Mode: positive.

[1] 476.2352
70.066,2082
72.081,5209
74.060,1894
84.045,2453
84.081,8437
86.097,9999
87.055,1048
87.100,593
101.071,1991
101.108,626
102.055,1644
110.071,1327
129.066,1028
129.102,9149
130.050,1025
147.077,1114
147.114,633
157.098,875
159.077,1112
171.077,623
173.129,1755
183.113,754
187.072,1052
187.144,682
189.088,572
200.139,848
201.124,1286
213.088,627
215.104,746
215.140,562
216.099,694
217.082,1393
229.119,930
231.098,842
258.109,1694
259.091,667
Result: The ion is C19H34N5O9+. Confidence 0.91. tR 32 s.
Peak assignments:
70.066 = C4H8N+
72.081 = C4H10N+
74.060 = C3H8NO+
84.045 = C4H6NO+
84.081 = C5H10N+
86.097 = C5H12N+
87.055 = C3H7N2O+
101.071 = C4H9N2O+
101.108 = C5H13N2+
102.055 = C4H8NO2+
110.071 = C5H8N3+
129.066 = C5H9N2O2+
130.050 = C5H8NO3+
147.077 = C5H11N2O3+
147.114 = C6H15N2O2+
157.098 = C7H13N2O2+
159.077 = C6H11N2O3+
171.077 = C7H11N2O3+
173.129 = C8H17N2O2+
183.113 = C9H15N2O2+
187.072 = C7H11N2O4+
187.144 = C9H19N2O2+
189.088 = C7H13N2O4+
200.139 = C9H18N3O2+
201.124 = C9H17N2O3+
215.104 = C9H15N2O4+
215.140 = C10H19N2O3+
216.099 = C8H14N3O4+
217.082 = C8H13N2O5+
229.119 = C10H17N2O4+
231.098 = C9H15N2O5+
258.109 = C10H16N3O5+

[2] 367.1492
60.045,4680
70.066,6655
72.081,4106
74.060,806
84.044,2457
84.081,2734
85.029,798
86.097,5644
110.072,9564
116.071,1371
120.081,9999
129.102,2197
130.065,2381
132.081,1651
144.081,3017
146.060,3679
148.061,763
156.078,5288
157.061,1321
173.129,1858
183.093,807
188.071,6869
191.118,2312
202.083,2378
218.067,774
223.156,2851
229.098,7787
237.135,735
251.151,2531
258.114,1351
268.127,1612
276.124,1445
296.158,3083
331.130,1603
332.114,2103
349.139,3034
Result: Ion C17H23N2O7+, likely [M+H]+ of C17H22N2O7; structure open. Confidence 0.96. tR 47 s.
Peak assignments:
60.045 = C2H6NO+
70.066 = C4H8N+
72.081 = C4H10N+
74.060 = C3H8NO+
84.044 = C4H6NO+
84.081 = C5H10N+
85.029 = C4H5O2+
86.097 = C5H12N+
116.071 = C5H10NO2+
120.081 = C8H10N+
130.065 = C9H8N+
132.081 = C9H10N+
144.081 = C10H10N+
146.060 = C9H8NO+
148.061 = C5H10NO4+
157.061 = C6H9N2O3+
173.129 = C8H17N2O2+
183.093 = C12H11N2+
188.071 = C11H10NO2+
191.118 = C11H15N2O+
223.156 = C13H21NO2+•
229.098 = C13H13N2O2+
251.151 = C14H21NO3+•
258.114 = C15H16NO3+
276.124 = C15H18NO4+
331.130 = C17H19N2O5+
332.114 = C17H18NO6+
349.139 = C17H21N2O6+
Chance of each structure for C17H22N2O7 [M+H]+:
1-beta-D-Glucopyranosyl-L-tryptophan, NC(Cc1cn(C2OC(CO)C(O)C(O)C2O)c2ccccc12)C(=O)O (0.09)
Tryptophan 2-C-mannoside, NC(Cc1c(C2OC(CO)C(O)C(O)C2O)[nH]c2ccccc12)C(=O)O (0.06)
something else (0.85)

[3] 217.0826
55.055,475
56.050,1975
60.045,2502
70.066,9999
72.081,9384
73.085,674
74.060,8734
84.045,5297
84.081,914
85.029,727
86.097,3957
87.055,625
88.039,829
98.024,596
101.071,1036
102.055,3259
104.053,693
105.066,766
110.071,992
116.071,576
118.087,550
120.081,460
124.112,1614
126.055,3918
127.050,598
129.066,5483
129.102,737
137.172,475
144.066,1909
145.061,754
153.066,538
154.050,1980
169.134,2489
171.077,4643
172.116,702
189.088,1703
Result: The ion is C8H13N2O5+. Confidence 0.96. tR 53 s.
Peak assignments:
55.055 = C4H7+
56.050 = C3H6N+
60.045 = C2H6NO+
70.066 = C4H8N+
72.081 = C4H10N+
74.060 = C3H8NO+
84.045 = C4H6NO+
84.081 = C5H10N+
85.029 = C4H5O2+
86.097 = C5H12N+
87.055 = C3H7N2O+
88.039 = C3H6NO2+
98.024 = C4H4NO2+
101.071 = C4H9N2O+
102.055 = C4H8NO2+
105.066 = C3H9N2O2+
116.071 = C5H10NO2+
118.087 = C5H12NO2+
126.055 = C6H8NO2+
127.050 = C5H7N2O2+
129.066 = C5H9N2O2+
144.066 = C6H10NO3+
145.061 = C5H9N2O3+
153.066 = C7H9N2O2+
154.050 = C7H8NO3+
171.077 = C7H11N2O3+
189.088 = C7H13N2O4+

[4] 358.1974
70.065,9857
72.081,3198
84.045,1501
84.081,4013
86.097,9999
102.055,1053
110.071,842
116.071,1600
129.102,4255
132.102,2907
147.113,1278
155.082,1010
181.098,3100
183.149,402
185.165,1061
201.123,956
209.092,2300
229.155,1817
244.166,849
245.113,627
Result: Ion C16H28N3O6+, likely [M+H]+ of C16H27N3O6; structure open. Class: Carboxylic acids and derivatives. Confidence 0.97. tR 62 s.
Peak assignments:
70.065 = C4H8N+
72.081 = C4H10N+
84.045 = C4H6NO+
84.081 = C5H10N+
86.097 = C5H12N+
102.055 = C4H8NO2+
110.071 = C5H8N3+
116.071 = C5H10NO2+
132.102 = C6H14NO2+
147.113 = C6H15N2O2+
155.082 = C7H11N2O2+
181.098 = C9H13N2O2+
183.149 = C10H19N2O+
185.165 = C10H21N2O+
201.123 = C9H17N2O3+
209.092 = C10H13N2O3+
229.155 = C11H21N2O3+
244.166 = C11H22N3O3+
245.113 = C10H17N2O5+
Chance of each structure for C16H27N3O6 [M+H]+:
Pro-Glu-Ile, CCC(C)C(NC(=O)C(CCC(=O)O)NC(=O)C1CCCN1)C(=O)O (0.12)
Glu-Ile-Pro, CCC(C)C(NC(=O)C(N)CCC(=O)O)C(=O)N1CCCC1C(=O)O (0.03)
something else (0.85)

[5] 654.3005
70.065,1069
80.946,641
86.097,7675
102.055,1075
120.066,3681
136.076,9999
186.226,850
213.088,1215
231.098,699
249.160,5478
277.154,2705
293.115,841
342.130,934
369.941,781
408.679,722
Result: Ion C29H44N5O12+, likely [M+H]+ of C29H43N5O12; structure open. Class: Polypeptides. Confidence 0.97. tR 67 s.
Peak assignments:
70.065 = C4H8N+
86.097 = C5H12N+
102.055 = C4H8NO2+
120.066 = C4H10NO3+
136.076 = C8H10NO+
213.088 = C9H13N2O4+
231.098 = C9H15N2O5+
249.160 = C14H21N2O2+
277.154 = C15H21N2O3+
293.115 = C14H17N2O5+
342.130 = C14H20N3O7+
Chance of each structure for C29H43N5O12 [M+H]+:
CC(C)CC(N)C(=O)NC(Cc1ccc(O)cc1)C(=O)NC(CCC(=O)O)C(=O)NC(CCC(=O)O)C(=O)NC(C(=O)O)C(C)O (in silico) (0.16)
something else (0.84)

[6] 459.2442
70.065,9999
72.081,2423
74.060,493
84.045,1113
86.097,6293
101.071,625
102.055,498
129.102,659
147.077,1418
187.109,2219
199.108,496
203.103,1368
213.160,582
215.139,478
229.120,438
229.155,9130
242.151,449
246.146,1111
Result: Ion C20H35N4O8+, likely [M+H]+ of C20H34N4O8; structure open. Confidence 0.97. tR 100 s.
Peak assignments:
70.065 = C4H8N+
72.081 = C4H10N+
74.060 = C3H8NO+
84.045 = C4H6NO+
86.097 = C5H12N+
101.071 = C4H9N2O+
102.055 = C4H8NO2+
147.077 = C5H11N2O3+
187.109 = C8H15N2O3+
199.108 = C9H15N2O3+
203.103 = C8H15N2O4+
213.160 = C11H21N2O2+
215.139 = C10H19N2O3+
229.120 = C10H17N2O4+
229.155 = C11H21N2O3+
242.151 = C11H20N3O3+
246.146 = C10H20N3O4+
Chance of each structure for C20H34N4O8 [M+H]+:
CCC(C)C(NC(=O)C1CCCN1C(=O)C(CCC(=O)O)NC(=O)C(N)C(C)O)C(=O)O (in silico) (0.11)
CC(C)CC(NC(=O)C1CCCN1C(=O)C(CCC(=O)O)NC(=O)C(N)C(C)O)C(=O)O (in silico) (0.03)
something else (0.86)

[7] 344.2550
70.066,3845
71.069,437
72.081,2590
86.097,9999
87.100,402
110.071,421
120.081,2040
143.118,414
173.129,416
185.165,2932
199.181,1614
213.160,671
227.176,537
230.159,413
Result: Ion C17H34N3O4+, likely [M+H]+ of C17H33N3O4; structure open. Confidence 0.93. tR 164 s.
Peak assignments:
70.066 = C4H8N+
72.081 = C4H10N+
86.097 = C5H12N+
110.071 = C5H8N3+
120.081 = C8H10N+
143.118 = C7H15N2O+
173.129 = C8H17N2O2+
185.165 = C10H21N2O+
199.181 = C11H23N2O+
213.160 = C11H21N2O2+
227.176 = C12H23N2O2+

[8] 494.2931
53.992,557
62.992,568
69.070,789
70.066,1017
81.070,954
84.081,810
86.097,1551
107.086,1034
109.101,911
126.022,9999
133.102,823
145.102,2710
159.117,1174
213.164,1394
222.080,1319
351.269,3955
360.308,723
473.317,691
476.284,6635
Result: The ion is C27H44NO5S+. Class: Steroids and steroid derivatives. Confidence 0.98. tR 265 s.
Peak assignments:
69.070 = C5H9+
70.066 = C4H8N+
81.070 = C6H9+
84.081 = C5H10N+
86.097 = C5H12N+
107.086 = C8H11+
109.101 = C8H13+
126.022 = C2H8NO3S+
133.102 = C10H13+
145.102 = C11H13+
159.117 = C12H15+
213.164 = C16H21+
222.080 = C8H16NO4S+
351.269 = C25H35O+
476.284 = C27H42NO4S+

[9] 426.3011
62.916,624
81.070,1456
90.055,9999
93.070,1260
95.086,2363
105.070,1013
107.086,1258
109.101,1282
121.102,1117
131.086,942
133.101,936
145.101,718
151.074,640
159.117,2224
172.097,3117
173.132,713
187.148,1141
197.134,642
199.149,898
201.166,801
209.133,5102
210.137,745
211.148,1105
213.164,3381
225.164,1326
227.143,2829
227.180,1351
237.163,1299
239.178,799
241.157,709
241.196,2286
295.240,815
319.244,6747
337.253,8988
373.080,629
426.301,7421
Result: Ion C27H40NO3+, likely [M+H-2H2O]+ of C27H43NO5; structure open. Class: Steroids and steroid derivatives. Confidence 0.92. tR 277 s.
Peak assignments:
81.070 = C6H9+
90.055 = C3H8NO2+
93.070 = C7H9+
95.086 = C7H11+
105.070 = C8H9+
107.086 = C8H11+
109.101 = C8H13+
121.102 = C9H13+
131.086 = C10H11+
133.101 = C10H13+
145.101 = C11H13+
159.117 = C12H15+
172.097 = C8H14NO3+
173.132 = C13H17+
187.148 = C14H19+
197.134 = C15H17+
199.149 = C15H19+
209.133 = C16H17+
211.148 = C16H19+
213.164 = C16H21+
225.164 = C17H21+
227.143 = C16H19O+
227.180 = C17H23+
237.163 = C18H21+
241.196 = C18H25+
337.253 = C24H33O+
426.301 = precursor

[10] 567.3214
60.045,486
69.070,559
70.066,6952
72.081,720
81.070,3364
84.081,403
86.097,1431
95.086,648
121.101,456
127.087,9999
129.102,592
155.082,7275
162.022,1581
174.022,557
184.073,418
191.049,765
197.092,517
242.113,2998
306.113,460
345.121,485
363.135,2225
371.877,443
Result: Ion C28H47N4O6S+, likely [M+H]+ of C28H46N4O6S; structure open. Class: Polypeptides. Confidence 0.92. tR 306 s.
Peak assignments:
60.045 = C2H6NO+
69.070 = C5H9+
70.066 = C4H8N+
72.081 = C4H10N+
81.070 = C6H9+
84.081 = C5H10N+
86.097 = C5H12N+
95.086 = C7H11+
121.101 = C9H13+
127.087 = C6H11N2O+
155.082 = C7H11N2O2+
162.022 = C5H8NO3S+
174.022 = C6H8NO3S+
197.092 = C9H13N2O3+
363.135 = C13H23N4O6S+
Chance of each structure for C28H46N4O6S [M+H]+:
CC(C)=CCCC(C)=CCCC(C)=CCSCC(NC(=O)C(CO)NC(=O)C1CCCN1C(=O)CN)C(=O)O (in silico) (0.18)
something else (0.82)

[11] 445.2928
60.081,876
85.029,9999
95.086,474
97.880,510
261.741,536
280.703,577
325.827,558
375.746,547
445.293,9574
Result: The ion is C25H42NaO5+. Another ion of the same compound would help confirm this. Confidence 0.95. tR 330 s.
Peak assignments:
85.029 = C4H5O2+
95.086 = C7H11+
445.293 = precursor

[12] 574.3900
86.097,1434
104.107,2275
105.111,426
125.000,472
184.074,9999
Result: The ion is C30H57NO7P+. Class: Glycerophospholipids. Confidence 0.98. tR 402 s.
Peak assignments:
86.097 = C5H12N+
104.107 = C5H14NO+
125.000 = C2H6O4P+
184.074 = C5H15NO4P+

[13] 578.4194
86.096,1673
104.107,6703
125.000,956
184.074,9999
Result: [M+H]+ of LPC 22:1, C30H60NO7P. Confidence 0.95. tR 456 s.
Peak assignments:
86.096 = C5H12N+
104.107 = C5H14NO+
125.000 = C2H6O4P+
184.074 = C5H15NO4P+

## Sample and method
Species: Mus musculus
Mass spectrometer: Q Exactive
Material: jejunum
Extract: methanol-water (1:1)
Method: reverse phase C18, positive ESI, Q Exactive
Project: ABX 3D Mouse Plates 1-16
